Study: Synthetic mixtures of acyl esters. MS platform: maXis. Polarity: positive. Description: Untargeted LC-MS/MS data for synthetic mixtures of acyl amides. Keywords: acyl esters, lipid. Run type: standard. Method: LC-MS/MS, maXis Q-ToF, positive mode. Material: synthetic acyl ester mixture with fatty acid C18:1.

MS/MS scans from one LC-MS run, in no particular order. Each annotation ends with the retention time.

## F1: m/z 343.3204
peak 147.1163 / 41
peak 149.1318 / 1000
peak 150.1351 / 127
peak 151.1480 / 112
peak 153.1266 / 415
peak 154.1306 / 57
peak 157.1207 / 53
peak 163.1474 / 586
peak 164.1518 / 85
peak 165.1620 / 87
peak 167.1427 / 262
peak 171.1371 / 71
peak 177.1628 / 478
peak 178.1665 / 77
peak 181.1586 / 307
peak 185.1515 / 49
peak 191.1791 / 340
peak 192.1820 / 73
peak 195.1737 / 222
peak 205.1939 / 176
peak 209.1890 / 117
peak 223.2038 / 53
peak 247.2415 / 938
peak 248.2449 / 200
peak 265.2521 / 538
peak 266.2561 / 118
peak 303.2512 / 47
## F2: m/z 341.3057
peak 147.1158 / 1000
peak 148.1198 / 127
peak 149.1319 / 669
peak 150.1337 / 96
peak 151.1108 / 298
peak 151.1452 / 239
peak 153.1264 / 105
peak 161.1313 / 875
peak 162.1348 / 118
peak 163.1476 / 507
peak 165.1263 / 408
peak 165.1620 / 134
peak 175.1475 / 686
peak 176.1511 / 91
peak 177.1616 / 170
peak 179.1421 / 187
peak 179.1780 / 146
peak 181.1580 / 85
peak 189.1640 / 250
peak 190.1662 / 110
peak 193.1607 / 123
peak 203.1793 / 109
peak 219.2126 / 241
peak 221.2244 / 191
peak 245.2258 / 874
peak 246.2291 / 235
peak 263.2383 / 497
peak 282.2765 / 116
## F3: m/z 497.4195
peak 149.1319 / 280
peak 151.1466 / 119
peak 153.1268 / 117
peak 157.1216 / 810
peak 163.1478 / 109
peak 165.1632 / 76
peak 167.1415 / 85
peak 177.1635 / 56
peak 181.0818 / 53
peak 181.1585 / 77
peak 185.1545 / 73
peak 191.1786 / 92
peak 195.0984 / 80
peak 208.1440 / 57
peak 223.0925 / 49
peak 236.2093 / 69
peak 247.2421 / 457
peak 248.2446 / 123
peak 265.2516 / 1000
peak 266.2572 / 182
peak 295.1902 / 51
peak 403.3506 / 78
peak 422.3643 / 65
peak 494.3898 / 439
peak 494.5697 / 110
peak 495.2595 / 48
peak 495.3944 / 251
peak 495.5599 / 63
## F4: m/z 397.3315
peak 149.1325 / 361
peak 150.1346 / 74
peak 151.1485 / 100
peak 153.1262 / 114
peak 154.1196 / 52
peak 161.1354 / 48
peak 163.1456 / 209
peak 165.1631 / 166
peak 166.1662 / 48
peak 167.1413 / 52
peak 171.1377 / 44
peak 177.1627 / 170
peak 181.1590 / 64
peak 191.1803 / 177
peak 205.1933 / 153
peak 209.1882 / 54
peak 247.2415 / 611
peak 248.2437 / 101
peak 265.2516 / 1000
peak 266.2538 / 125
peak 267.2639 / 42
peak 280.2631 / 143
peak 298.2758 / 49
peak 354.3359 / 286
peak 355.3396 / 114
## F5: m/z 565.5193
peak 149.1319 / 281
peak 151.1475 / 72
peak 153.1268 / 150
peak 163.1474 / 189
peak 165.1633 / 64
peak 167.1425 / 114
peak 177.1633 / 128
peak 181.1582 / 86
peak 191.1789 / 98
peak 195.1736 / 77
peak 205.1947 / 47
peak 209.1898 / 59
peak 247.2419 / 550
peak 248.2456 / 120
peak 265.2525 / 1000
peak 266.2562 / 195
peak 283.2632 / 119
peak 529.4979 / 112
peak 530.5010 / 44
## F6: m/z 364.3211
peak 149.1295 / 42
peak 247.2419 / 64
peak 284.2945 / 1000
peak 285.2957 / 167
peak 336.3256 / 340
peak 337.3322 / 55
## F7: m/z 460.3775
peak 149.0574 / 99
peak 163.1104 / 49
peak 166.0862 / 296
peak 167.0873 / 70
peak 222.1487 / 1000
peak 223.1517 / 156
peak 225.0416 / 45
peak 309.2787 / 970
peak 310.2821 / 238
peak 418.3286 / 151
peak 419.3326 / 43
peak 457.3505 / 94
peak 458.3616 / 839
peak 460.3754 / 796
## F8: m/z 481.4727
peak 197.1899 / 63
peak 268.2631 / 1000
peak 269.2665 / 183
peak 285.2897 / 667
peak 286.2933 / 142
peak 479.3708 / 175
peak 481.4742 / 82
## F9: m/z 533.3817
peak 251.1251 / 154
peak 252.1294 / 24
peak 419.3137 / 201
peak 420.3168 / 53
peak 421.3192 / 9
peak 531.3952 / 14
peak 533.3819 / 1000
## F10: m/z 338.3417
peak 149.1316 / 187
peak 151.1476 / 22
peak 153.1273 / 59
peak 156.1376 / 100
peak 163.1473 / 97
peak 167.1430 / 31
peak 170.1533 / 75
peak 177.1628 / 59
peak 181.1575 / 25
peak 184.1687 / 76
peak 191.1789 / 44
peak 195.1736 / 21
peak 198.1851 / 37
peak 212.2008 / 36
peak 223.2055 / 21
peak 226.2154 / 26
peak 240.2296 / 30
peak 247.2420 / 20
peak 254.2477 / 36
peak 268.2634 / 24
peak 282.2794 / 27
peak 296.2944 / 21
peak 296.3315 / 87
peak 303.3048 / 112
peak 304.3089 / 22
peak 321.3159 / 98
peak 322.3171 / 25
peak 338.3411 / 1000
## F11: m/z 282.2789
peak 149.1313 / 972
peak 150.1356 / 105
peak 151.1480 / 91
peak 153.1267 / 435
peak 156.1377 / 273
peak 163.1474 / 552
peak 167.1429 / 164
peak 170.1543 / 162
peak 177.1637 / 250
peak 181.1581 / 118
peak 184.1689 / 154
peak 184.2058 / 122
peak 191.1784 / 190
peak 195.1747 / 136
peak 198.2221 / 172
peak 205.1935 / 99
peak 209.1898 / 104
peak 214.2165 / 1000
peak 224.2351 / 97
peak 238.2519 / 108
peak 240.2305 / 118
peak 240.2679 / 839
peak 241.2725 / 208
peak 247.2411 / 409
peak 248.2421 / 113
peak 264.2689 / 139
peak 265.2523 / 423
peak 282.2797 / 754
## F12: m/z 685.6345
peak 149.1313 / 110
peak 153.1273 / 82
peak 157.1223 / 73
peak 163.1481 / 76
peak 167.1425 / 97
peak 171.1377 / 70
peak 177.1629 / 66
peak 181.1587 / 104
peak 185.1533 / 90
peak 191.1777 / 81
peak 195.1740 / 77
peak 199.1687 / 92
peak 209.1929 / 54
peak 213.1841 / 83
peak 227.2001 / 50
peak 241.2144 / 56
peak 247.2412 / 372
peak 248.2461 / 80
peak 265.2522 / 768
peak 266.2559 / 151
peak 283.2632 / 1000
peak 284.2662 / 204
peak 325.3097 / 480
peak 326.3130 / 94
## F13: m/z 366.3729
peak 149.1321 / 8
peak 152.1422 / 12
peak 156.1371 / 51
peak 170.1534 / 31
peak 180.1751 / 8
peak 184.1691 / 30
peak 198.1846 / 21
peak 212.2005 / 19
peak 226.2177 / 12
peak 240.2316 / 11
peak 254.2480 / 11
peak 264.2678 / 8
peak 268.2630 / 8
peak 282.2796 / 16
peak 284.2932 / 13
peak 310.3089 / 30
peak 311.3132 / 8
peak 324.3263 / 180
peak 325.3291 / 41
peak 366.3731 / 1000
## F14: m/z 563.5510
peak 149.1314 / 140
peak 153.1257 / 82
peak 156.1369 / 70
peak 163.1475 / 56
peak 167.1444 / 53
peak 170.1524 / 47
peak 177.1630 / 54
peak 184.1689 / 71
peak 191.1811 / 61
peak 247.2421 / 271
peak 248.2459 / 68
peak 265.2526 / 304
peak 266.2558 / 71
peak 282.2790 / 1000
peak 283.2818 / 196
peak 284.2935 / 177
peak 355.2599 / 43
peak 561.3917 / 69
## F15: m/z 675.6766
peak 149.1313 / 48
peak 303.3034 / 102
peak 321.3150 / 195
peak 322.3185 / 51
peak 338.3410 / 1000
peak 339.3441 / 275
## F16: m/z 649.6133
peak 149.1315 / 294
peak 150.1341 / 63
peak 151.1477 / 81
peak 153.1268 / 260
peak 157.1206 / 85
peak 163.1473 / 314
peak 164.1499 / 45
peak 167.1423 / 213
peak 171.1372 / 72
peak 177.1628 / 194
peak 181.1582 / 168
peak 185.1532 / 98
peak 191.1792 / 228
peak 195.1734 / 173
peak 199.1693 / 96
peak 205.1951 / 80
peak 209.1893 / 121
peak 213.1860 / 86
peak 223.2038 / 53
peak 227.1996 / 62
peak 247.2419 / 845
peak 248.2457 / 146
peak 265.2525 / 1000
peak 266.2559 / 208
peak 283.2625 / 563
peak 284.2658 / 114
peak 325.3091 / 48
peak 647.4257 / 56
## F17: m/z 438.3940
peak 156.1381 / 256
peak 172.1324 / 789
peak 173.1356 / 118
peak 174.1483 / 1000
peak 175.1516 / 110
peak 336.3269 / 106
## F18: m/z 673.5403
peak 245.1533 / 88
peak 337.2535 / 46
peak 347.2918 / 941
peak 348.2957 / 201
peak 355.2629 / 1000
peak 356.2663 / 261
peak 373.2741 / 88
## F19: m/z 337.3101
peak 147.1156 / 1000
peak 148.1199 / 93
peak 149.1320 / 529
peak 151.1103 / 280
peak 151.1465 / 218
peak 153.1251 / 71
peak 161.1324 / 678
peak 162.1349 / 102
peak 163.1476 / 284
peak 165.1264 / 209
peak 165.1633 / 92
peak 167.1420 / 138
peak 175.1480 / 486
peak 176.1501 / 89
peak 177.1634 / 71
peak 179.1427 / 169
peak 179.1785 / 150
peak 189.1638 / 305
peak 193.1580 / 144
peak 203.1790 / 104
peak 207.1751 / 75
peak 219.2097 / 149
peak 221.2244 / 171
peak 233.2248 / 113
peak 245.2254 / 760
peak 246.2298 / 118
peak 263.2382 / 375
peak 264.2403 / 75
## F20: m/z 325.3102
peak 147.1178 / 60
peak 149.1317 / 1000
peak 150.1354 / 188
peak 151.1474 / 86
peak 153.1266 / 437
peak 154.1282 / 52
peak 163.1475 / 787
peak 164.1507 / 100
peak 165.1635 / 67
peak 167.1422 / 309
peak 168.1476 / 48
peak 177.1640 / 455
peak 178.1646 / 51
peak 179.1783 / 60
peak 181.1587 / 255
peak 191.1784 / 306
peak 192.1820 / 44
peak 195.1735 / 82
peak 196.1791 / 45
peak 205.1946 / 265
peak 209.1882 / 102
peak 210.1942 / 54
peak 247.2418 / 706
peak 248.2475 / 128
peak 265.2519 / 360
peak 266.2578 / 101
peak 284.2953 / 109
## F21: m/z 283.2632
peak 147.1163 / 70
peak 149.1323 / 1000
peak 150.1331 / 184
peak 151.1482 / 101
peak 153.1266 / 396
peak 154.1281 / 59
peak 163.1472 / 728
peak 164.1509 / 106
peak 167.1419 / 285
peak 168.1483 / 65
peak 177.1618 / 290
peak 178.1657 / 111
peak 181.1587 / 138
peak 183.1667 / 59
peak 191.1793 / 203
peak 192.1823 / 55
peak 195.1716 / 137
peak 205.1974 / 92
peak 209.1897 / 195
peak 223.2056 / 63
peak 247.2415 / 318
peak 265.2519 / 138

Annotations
F1 (343.3204): Likely formula C21H42O3 ([M+H]+, ion C21H43O3+). Observed at 4.9 min.
Fragment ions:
- m/z 147.1163 C11H15+
- m/z 149.1318 C11H17+
- m/z 151.1480 C11H19+
- m/z 153.1266 C10H17O+
- m/z 163.1474 C12H19+
- m/z 167.1427 C11H19O+
- m/z 171.1371 C10H19O2+
- m/z 177.1628 C13H21+
- m/z 181.1586 C12H21O+
- m/z 247.2415 C18H31+
- m/z 265.2521 C18H33O+
F2 (341.3057): Likely formula C21H40O3 ([M+H]+, ion C21H41O3+). Likely class: Fatty Acyls. Observed at 4.4 min.
Possible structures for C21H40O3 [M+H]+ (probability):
- 12-propan-2-yloxyoctadec-9-enoic acid, CCCCCCC(CC=CCCCCCCCC(=O)O)OC(C)C, p=7%
- something else, p=93%
Fragment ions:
- m/z 147.1158 C11H15+
- m/z 149.1319 C11H17+
- m/z 151.1108 C10H15O+
- m/z 153.1264 C10H17O+
- m/z 161.1313 C12H17+
- m/z 163.1476 C12H19+
- m/z 165.1263 C11H17O+
- m/z 175.1475 C13H19+
- m/z 179.1421 C12H19O+
- m/z 181.1580 C12H21O+
- m/z 245.2258 C18H29+
F3 (497.4195): Composition C30H57O5+; not identified further. Observed at 6.4 min.
Fragment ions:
- m/z 149.1319 C11H17+
- m/z 153.1268 C10H17O+
- m/z 157.1216 C9H17O2+
- m/z 163.1478 C12H19+
- m/z 165.1632 C12H21+
- m/z 177.1635 C13H21+
- m/z 181.1585 C12H21O+
- m/z 191.1786 C14H23+
- m/z 247.2421 C18H31+
- m/z 265.2516 C18H33O+
F4 (397.3315): *OC(CCC)CC(=O)O with * = one 18:1 acyl chain, C24H44O4, [M+H]+ (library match). Observed at 5.7 min.
Fragment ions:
- m/z 149.1325 C11H17+
- m/z 151.1485 C11H19+
- m/z 153.1262 C10H17O+
- m/z 165.1631 C12H21+
- m/z 171.1377 C10H19O2+
- m/z 177.1627 C13H21+
- m/z 181.1590 C12H21O+
- m/z 247.2415 C18H31+
- m/z 265.2516 C18H33O+
F5 (565.5193): Composition C36H69O4+; not identified further. Observed at 5.0 min.
Fragment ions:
- m/z 149.1319 C11H17+
- m/z 151.1475 C11H19+
- m/z 153.1268 C10H17O+
- m/z 163.1474 C12H19+
- m/z 165.1633 C12H21+
- m/z 167.1425 C11H19O+
- m/z 177.1633 C13H21+
- m/z 181.1582 C12H21O+
- m/z 191.1789 C14H23+
- m/z 195.1736 C13H23O+
- m/z 205.1947 C15H25+
- m/z 209.1898 C14H25O+
- m/z 247.2419 C18H31+
- m/z 265.2525 C18H33O+
- m/z 283.2632 C18H35O2+
- m/z 529.4979 C36H65O2+
F6 (364.3211): Composition C23H42NO2+; not identified further. Observed at 6.2 min.
Possible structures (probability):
- benzoxonium chloride, CCCCCCCCCCCC[N+](CCO)(CCO)Cc1ccccc1 as [M]+, p=10%
- N-(furan-2-ylmethyl)octadecanamide, CCCCCCCCCCCCCCCCCC(=O)NCc1ccco1 as [M+H]+, p=6%
- something else, p=84%
Fragment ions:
- m/z 247.2419 C18H31+
- m/z 284.2945 C18H38NO+
- m/z 336.3256 C22H42NO+
F7 (460.3775): Composition C27H51NNaO3+; not identified further. Another ion of the same compound would help confirm this. Observed at 6.0 min.
Fragment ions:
- m/z 149.0574 C7H10NaO2+
- m/z 166.0862 C9H12NO2+
- m/z 222.1487 C13H20NO2+
- m/z 309.2787 C20H37O2+
- m/z 418.3286 C24H45NNaO3+
- m/z 460.3754 precursor
F8 (481.4727): Likely formula C30H60N2O2 ([M+H]+, ion C30H61N2O2+). Observed at 5.8 min.
Possible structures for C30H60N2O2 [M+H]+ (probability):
- CCCCCCCCCCCCC(=O)NCCCCNC(=O)CCCCCCCCCCCC (in silico), p=13%
- something else, p=87%
Fragment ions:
- m/z 197.1899 C13H25O+
- m/z 268.2631 C17H34NO+
- m/z 285.2897 C17H37N2O+
- m/z 481.4742 precursor
F9 (533.3817): Likely formula C30H54O6 ([M+Na]+, ion C30H54NaO6+). Observed at 6.2 min.
Fragment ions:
- m/z 251.1251 C12H20NaO4+
- m/z 533.3819 precursor
F10 (338.3417): Likely formula C22H43NO ([M+H]+, ion C22H44NO+). Observed at 5.8 min.
Fragment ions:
- m/z 149.1316 C11H17+
- m/z 151.1476 C11H19+
- m/z 153.1273 C10H17O+
- m/z 156.1376 C9H18NO+
- m/z 163.1473 C12H19+
- m/z 167.1430 C11H19O+
- m/z 170.1533 C10H20NO+
- m/z 177.1628 C13H21+
- m/z 181.1575 C12H21O+
- m/z 184.1687 C11H22NO+
- m/z 195.1736 C13H23O+
- m/z 198.1851 C12H24NO+
- m/z 212.2008 C13H26NO+
- m/z 223.2055 C15H27O+
- m/z 226.2154 C14H28NO+
- m/z 254.2477 C16H32NO+
- m/z 268.2634 C17H34NO+
- m/z 282.2794 C18H36NO+
- m/z 296.2944 C19H38NO+
- m/z 296.3315 C20H42N+
- m/z 303.3048 C22H39+
- m/z 338.3411 precursor
F11 (282.2789): Likely formula C18H35NO ([M+H]+, ion C18H36NO+). Observed at 4.4 min.
Fragment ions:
- m/z 149.1313 C11H17+
- m/z 151.1480 C11H19+
- m/z 153.1267 C10H17O+
- m/z 156.1377 C9H18NO+
- m/z 167.1429 C11H19O+
- m/z 170.1543 C10H20NO+
- m/z 181.1581 C12H21O+
- m/z 184.1689 C11H22NO+
- m/z 184.2058 C12H26N+
- m/z 195.1747 C13H23O+
- m/z 198.2221 C13H28N+
- m/z 209.1898 C14H25O+
- m/z 214.2165 C13H28NO+
- m/z 238.2519 C16H32N+
- m/z 240.2679 C16H34N+
- m/z 247.2411 C18H31+
- m/z 264.2689 C18H34N+
- m/z 265.2523 C18H33O+
- m/z 282.2797 precursor
F12 (685.6345): Composition C42H85O6+; not identified further. Likely class: Fatty Acyls. Observed at 5.1 min.
Fragment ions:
- m/z 149.1313 C11H17+
- m/z 153.1273 C10H17O+
- m/z 157.1223 C9H17O2+
- m/z 163.1481 C12H19+
- m/z 167.1425 C11H19O+
- m/z 171.1377 C10H19O2+
- m/z 177.1629 C13H21+
- m/z 181.1587 C12H21O+
- m/z 185.1533 C11H21O2+
- m/z 195.1740 C13H23O+
- m/z 199.1687 C12H23O2+
- m/z 213.1841 C13H25O2+
- m/z 227.2001 C14H27O2+
- m/z 247.2412 C18H31+
- m/z 265.2522 C18H33O+
- m/z 283.2632 C18H35O2+
- m/z 325.3097 C21H41O2+
F13 (366.3729): Likely formula C24H47NO ([M+H]+, ion C24H48NO+). Observed at 6.3 min.
Fragment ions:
- m/z 149.1321 C11H17+
- m/z 152.1422 C10H18N+
- m/z 156.1371 C9H18NO+
- m/z 170.1534 C10H20NO+
- m/z 180.1751 C12H22N+
- m/z 184.1691 C11H22NO+
- m/z 198.1846 C12H24NO+
- m/z 212.2005 C13H26NO+
- m/z 240.2316 C15H30NO+
- m/z 254.2480 C16H32NO+
- m/z 264.2678 C18H34N+
- m/z 268.2630 C17H34NO+
- m/z 282.2796 C18H36NO+
- m/z 284.2932 C18H38NO+
- m/z 310.3089 C20H40NO+
- m/z 324.3263 C21H42NO+
- m/z 366.3731 precursor
F14 (563.5510): Composition C36H71N2O2+; not identified further. Likely class: Fatty Acyls. Observed at 4.4 min.
Fragment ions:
- m/z 149.1314 C11H17+
- m/z 163.1475 C12H19+
- m/z 177.1630 C13H21+
- m/z 184.1689 C11H22NO+
- m/z 247.2421 C18H31+
- m/z 265.2526 C18H33O+
- m/z 282.2790 C18H36NO+
- m/z 284.2935 C18H38NO+
F15 (675.6766): Composition C44H87N2O2+; not identified further. Observed at 5.8 min.
Fragment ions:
- m/z 149.1313 C11H17+
- m/z 303.3034 C22H39+
- m/z 321.3150 C22H41O+
- m/z 338.3410 C22H44NO+
F16 (649.6133): Composition C42H81O4+; not identified further. Observed at 6.6 min.
Fragment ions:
- m/z 149.1315 C11H17+
- m/z 151.1477 C11H19+
- m/z 153.1268 C10H17O+
- m/z 163.1473 C12H19+
- m/z 167.1423 C11H19O+
- m/z 171.1372 C10H19O2+
- m/z 177.1628 C13H21+
- m/z 181.1582 C12H21O+
- m/z 185.1532 C11H21O2+
- m/z 191.1792 C14H23+
- m/z 195.1734 C13H23O+
- m/z 199.1693 C12H23O2+
- m/z 205.1951 C15H25+
- m/z 209.1893 C14H25O+
- m/z 227.1996 C14H27O2+
- m/z 247.2419 C18H31+
- m/z 265.2525 C18H33O+
- m/z 283.2625 C18H35O2+
- m/z 325.3091 C21H41O2+
F17 (438.3940): Composition C27H52NO3+; not identified further. Observed at 6.1 min.
Fragment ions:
- m/z 156.1381 C9H18NO+
- m/z 172.1324 C9H18NO2+
- m/z 174.1483 C9H20NO2+
F18 (673.5403): [M+H]+ of *OC1CCC2(C)C(C1)CC(O)C1C2CC(O)C2(C)C(C(C)CCC(=O)O)CCC12 with * = one 18:1 acyl chain, C42H72O6; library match, given at the level the spectrum supports. Observed at 6.5 min.
Fragment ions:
- m/z 245.1533 C16H21O2+
- m/z 355.2629 C24H35O2+
- m/z 373.2741 C24H37O3+
F19 (337.3101): Likely formula C22H40O2 ([M+H]+, ion C22H41O2+). Observed at 5.0 min.
Fragment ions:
- m/z 147.1156 C11H15+
- m/z 149.1320 C11H17+
- m/z 161.1324 C12H17+
- m/z 163.1476 C12H19+
- m/z 165.1264 C11H17O+
- m/z 165.1633 C12H21+
- m/z 167.1420 C11H19O+
- m/z 175.1480 C13H19+
- m/z 177.1634 C13H21+
- m/z 179.1427 C12H19O+
- m/z 179.1785 C13H23+
- m/z 193.1580 C13H21O+
- m/z 219.2097 C16H27+
F20 (325.3102): Likely formula C21H40O2 ([M+H]+, ion C21H41O2+). Observed at 4.9 min.
Fragment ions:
- m/z 149.1317 C11H17+
- m/z 151.1474 C11H19+
- m/z 153.1266 C10H17O+
- m/z 163.1475 C12H19+
- m/z 165.1635 C12H21+
- m/z 167.1422 C11H19O+
- m/z 177.1640 C13H21+
- m/z 179.1783 C13H23+
- m/z 181.1587 C12H21O+
- m/z 195.1735 C13H23O+
- m/z 247.2418 C18H31+
- m/z 265.2519 C18H33O+
F21 (283.2632): Likely formula C18H34O2 ([M+H]+, ion C18H35O2+). Observed at 3.2 min.
Fragment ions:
- m/z 147.1163 C11H15+
- m/z 149.1323 C11H17+
- m/z 151.1482 C11H19+
- m/z 153.1266 C10H17O+
- m/z 167.1419 C11H19O+
- m/z 181.1587 C12H21O+
- m/z 209.1897 C14H25O+
- m/z 223.2056 C15H27O+
- m/z 247.2415 C18H31+
- m/z 265.2519 C18H33O+
